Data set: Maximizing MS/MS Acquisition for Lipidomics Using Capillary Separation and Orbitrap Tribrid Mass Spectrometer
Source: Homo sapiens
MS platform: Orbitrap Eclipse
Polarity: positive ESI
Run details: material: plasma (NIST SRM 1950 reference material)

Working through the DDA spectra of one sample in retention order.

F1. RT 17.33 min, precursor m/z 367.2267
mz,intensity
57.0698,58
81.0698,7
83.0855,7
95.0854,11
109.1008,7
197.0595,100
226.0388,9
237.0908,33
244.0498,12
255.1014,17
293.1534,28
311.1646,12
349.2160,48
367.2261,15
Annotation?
Ion formula C24H31O3+; adduct and structure open.
Assigned peaks: 57.0698: C4H9+; 81.0698: C6H9+; 83.0855: C6H11+; 95.0854: C7H11+; 109.1008: C8H13+; 197.0595: C13H9O2+; 237.0908: C16H13O2+; 255.1014: C16H15O3+; 293.1534: C20H21O2+; 349.2160: C24H29O2+; 367.2261: C24H31O3+ precursor

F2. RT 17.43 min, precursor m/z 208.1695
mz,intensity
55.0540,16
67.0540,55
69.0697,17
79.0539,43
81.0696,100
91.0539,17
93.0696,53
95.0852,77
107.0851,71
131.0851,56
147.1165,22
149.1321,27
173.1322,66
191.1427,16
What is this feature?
Ion formula C13H22NO+; adduct and structure open.
Assigned peaks: 55.0540: C4H7+; 67.0540: C5H7+; 69.0697: C5H9+; 79.0539: C6H7+; 81.0696: C6H9+; 91.0539: C7H7+; 93.0696: C7H9+; 95.0852: C7H11+; 107.0851: C8H11+; 131.0851: C10H11+; 147.1165: C11H15+; 149.1321: C11H17+; 173.1322: C13H17+; 191.1427: C13H19O+

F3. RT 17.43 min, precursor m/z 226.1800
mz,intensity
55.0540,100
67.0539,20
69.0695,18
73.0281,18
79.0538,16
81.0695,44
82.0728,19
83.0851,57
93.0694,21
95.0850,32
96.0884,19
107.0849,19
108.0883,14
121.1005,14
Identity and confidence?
Ion formula C13H24NO2+; adduct and structure open.
Assigned peaks: 55.0540: C4H7+; 67.0539: C5H7+; 69.0695: C5H9+; 73.0281: C3H5O2+; 79.0538: C6H7+; 81.0695: C6H9+; 83.0851: C6H11+; 93.0694: C7H9+; 95.0850: C7H11+; 107.0849: C8H11+; 121.1005: C9H13+

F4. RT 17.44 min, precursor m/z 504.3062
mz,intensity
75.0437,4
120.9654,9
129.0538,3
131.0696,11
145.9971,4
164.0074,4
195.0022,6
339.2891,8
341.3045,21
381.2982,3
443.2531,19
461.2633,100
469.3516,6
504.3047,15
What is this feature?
LPE 18:0, C23H48NO7P, [M+Na]+ (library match).
Assigned peaks: 145.9971: C2H6NNaO3P+; 164.0074: C2H8NNaO4P+; 195.0022: C3H9NaO6P+; 341.3045: C21H41O3+; 443.2531: C21H41NaO6P+; 461.2633: C21H43NaO7P+; 504.3047: C23H48NNaO7P+ precursor

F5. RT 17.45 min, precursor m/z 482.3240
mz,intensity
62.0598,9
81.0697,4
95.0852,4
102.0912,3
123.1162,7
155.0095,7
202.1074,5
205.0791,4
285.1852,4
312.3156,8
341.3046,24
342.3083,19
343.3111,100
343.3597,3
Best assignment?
Ion formula C23H49NO7P+; adduct and structure open.
Assigned peaks: 62.0598: C2H8NO+; 81.0697: C6H9+; 123.1162: C9H15+; 155.0095: C3H8O5P+; 202.1074: C9H16NO4+; 341.3046: C21H41O3+

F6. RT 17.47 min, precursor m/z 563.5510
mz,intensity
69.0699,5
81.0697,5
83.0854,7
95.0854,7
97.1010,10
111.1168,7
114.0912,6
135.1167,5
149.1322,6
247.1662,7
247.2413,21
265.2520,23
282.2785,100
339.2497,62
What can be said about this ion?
Ion formula C36H71N2O2+; adduct and structure open.
Assigned peaks: 69.0699: C5H9+; 81.0697: C6H9+; 83.0854: C6H11+; 95.0854: C7H11+; 97.1010: C7H13+; 111.1168: C8H15+; 114.0912: C6H12NO+; 135.1167: C10H15+; 149.1322: C11H17+; 247.2413: C18H31+; 265.2520: C18H33O+; 282.2785: C18H36NO+

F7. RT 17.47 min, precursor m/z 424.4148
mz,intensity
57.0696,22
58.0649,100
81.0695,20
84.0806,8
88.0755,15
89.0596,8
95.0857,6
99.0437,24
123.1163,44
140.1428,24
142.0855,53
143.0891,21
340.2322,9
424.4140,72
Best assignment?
Tentative composition C27H54NO2+.
Possible structures for C27H53NO2 [M+H]+ (probability): (2,2,6,6-tetramethylpiperidin-4-yl) octadecanoate, CCCCCCCCCCCCCCCCCC(=O)OC1CC(C)(C)NC(C)(C)C1, p=0.21; CC(CCC(C(=O)OC1CC(C)(C)NC(C)(C)C1)C(C)CC(C)(C)C)CC(C)(C)C, p=0.03; not listed, p=0.76
Assigned peaks: 57.0696: C4H9+; 58.0649: C3H8N+; 81.0695: C6H9+; 84.0806: C5H10N+; 88.0755: C4H10NO+; 95.0857: C7H11+; 99.0437: C5H7O2+; 123.1163: C9H15+; 140.1428: C9H18N+; 142.0855: C7H12NO2+; 424.4140: C27H54NO2+ precursor

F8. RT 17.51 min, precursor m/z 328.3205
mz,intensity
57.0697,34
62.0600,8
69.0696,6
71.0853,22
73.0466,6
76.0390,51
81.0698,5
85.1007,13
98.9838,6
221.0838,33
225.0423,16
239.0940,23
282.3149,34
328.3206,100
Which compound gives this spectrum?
Likely formula C20H41NO2 ([M+H]+, ion C20H42NO2+).
Possible structures for C20H41NO2 [M+H]+ (probability): 2-(octadecylamino)acetic acid, CCCCCCCCCCCCCCCCCCNCC(=O)O, p=0.21; not listed, p=0.79
Assigned peaks: 57.0697: C4H9+; 62.0600: C2H8NO+; 69.0696: C5H9+; 71.0853: C5H11+; 76.0390: C2H6NO2+; 81.0698: C6H9+; 85.1007: C6H13+; 282.3149: C19H40N+; 328.3206: C20H42NO2+ precursor

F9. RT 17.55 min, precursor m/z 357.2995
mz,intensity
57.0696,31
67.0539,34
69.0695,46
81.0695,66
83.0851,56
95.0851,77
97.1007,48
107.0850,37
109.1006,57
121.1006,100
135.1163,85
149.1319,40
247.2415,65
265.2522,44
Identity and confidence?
[M+H]+ of MG 18:1, C21H40O4.
Assigned peaks: 57.0696: C4H9+; 67.0539: C5H7+; 69.0695: C5H9+; 81.0695: C6H9+; 83.0851: C6H11+; 95.0851: C7H11+; 97.1007: C7H13+; 107.0850: C8H11+; 109.1006: C8H13+; 121.1006: C9H13+; 135.1163: C10H15+; 149.1319: C11H17+; 247.2415: C18H31+; 265.2522: C18H33O+

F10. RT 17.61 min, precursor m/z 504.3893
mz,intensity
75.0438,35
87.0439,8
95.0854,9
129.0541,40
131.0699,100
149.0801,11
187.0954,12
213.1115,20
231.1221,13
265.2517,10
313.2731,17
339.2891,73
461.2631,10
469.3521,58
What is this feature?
Likely formula C27H50O7 ([M+NH4]+, ion C27H54NO7+).
Assigned peaks: 75.0438: C3H7O2+; 87.0439: C4H7O2+; 95.0854: C7H11+; 129.0541: C6H9O3+; 131.0699: C6H11O3+; 149.0801: C6H13O4+; 187.0954: C9H15O4+; 213.1115: C11H17O4+; 231.1221: C11H19O5+; 265.2517: C18H33O+; 313.2731: C19H37O3+; 339.2891: C21H39O3+; 469.3521: C27H49O6+

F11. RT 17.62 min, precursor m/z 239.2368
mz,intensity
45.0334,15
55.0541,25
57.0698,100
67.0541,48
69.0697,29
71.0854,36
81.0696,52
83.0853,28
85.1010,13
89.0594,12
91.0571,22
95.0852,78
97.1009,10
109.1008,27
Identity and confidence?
Ion formula C16H31O+; adduct and structure open.
Assigned peaks: 45.0334: C2H5O+; 55.0541: C4H7+; 57.0698: C4H9+; 67.0541: C5H7+; 69.0697: C5H9+; 71.0854: C5H11+; 81.0696: C6H9+; 83.0853: C6H11+; 85.1010: C6H13+; 95.0852: C7H11+; 97.1009: C7H13+; 109.1008: C8H13+

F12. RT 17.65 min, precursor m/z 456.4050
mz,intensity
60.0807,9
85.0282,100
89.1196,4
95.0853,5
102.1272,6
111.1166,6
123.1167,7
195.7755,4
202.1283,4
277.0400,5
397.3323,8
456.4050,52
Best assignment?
CAR 20:0, C27H53NO4, [M+H]+; acylcarnitine by its class-specific fragments.
Assigned peaks: 60.0807: C3H10N+; 85.0282: C4H5O2+; 95.0853: C7H11+; 102.1272: C6H16N+; 111.1166: C8H15+; 123.1167: C9H15+; 456.4050: C27H54NO4+ precursor

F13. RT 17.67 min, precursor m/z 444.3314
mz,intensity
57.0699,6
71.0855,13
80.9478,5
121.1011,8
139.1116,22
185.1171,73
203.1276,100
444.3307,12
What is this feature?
Likely formula C24H42O6 ([M+NH4]+, ion C24H46NO6+).
Assigned peaks: 57.0699: C4H9+; 71.0855: C5H11+; 121.1011: C9H13+; 139.1116: C9H15O+; 185.1171: C10H17O3+; 203.1276: C10H19O4+; 444.3307: C24H46NO6+ precursor

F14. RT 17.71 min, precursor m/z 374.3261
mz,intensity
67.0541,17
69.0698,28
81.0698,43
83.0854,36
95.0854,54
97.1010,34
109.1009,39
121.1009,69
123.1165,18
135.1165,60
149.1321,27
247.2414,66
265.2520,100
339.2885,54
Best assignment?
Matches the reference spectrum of MG 18:1: C21H40O4, ion [M+NH4]+.
Assigned peaks: 81.0698: C6H9+; 83.0854: C6H11+; 95.0854: C7H11+; 97.1010: C7H13+; 109.1009: C8H13+; 121.1009: C9H13+; 123.1165: C9H15+; 135.1165: C10H15+; 149.1321: C11H17+; 247.2414: C18H31+; 265.2520: C18H33O+; 339.2885: C21H39O3+

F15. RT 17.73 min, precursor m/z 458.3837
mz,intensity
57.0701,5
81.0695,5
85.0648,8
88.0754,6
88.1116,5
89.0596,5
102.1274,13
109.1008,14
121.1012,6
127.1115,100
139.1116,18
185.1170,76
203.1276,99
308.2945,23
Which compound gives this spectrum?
Level 4: C26H52NO5+.
Assigned peaks: 57.0701: C4H9+; 81.0695: C6H9+; 85.0648: C5H9O+; 109.1008: C8H13+; 121.1012: C9H13+; 127.1115: C8H15O+; 139.1116: C9H15O+; 185.1170: C10H17O3+; 203.1276: C10H19O4+; 308.2945: C20H38NO+

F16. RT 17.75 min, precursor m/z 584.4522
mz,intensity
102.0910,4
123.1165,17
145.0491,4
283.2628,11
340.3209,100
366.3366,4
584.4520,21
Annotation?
Likely formula C33H61NO7 ([M+H]+, ion C33H62NO7+).
Possible structures for C33H61NO7 [M+H]+ (probability): CCCCCCCCCCCCCCCC(=O)OCCN1C(C)(C)CC(OC(=O)CCC(=O)OCCO)CC1(C)C (in silico), p=0.19; not listed, p=0.81
Assigned peaks: 123.1165: C9H15+; 283.2628: C18H35O2+; 340.3209: C21H42NO2+; 584.4520: C33H62NO7+ precursor

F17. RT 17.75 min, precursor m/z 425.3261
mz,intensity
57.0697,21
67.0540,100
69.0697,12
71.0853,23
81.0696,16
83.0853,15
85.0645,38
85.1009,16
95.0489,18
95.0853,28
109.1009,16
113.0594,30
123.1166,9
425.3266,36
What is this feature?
Ion formula C25H45O5+; adduct and structure open.
Assigned peaks: 57.0697: C4H9+; 67.0540: C5H7+; 69.0697: C5H9+; 71.0853: C5H11+; 81.0696: C6H9+; 83.0853: C6H11+; 85.0645: C5H9O+; 85.1009: C6H13+; 95.0489: C6H7O+; 95.0853: C7H11+; 109.1009: C8H13+; 113.0594: C6H9O2+; 123.1166: C9H15+; 425.3266: C25H45O5+ precursor

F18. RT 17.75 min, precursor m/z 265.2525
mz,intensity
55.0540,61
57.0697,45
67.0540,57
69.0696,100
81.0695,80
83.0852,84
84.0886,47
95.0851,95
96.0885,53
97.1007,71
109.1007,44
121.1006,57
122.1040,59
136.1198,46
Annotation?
Ion formula C18H33O+; adduct and structure open. May be an in-source fragment.
Assigned peaks: 55.0540: C4H7+; 57.0697: C4H9+; 67.0540: C5H7+; 69.0696: C5H9+; 81.0695: C6H9+; 83.0852: C6H11+; 95.0851: C7H11+; 97.1007: C7H13+; 109.1007: C8H13+; 121.1006: C9H13+

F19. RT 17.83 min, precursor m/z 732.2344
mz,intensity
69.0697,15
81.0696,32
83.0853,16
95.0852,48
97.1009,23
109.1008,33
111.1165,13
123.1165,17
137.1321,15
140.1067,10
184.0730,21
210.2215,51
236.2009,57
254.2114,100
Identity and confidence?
Level 4: C31H42NO19+.
Assigned peaks: 69.0697: C5H9+; 81.0696: C6H9+; 83.0853: C6H11+; 95.0852: C7H11+; 97.1009: C7H13+; 109.1008: C8H13+; 111.1165: C8H15+; 123.1165: C9H15+; 137.1321: C10H17+; 184.0730: C9H12O4+•; 210.2215: C14H28N+; 236.2009: C15H26NO+; 254.2114: C15H28NO2+

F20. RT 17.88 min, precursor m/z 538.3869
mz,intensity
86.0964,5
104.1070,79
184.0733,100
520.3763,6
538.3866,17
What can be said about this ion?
[M+H]+ of LPC 19:0, C27H56NO7P (rule-based lipid annotation).
Assigned peaks: 86.0964: C5H12N+; 104.1070: C5H14NO+; 184.0733: C5H15NO4P+; 520.3763: C27H55NO6P+; 538.3866: C27H57NO7P+ precursor
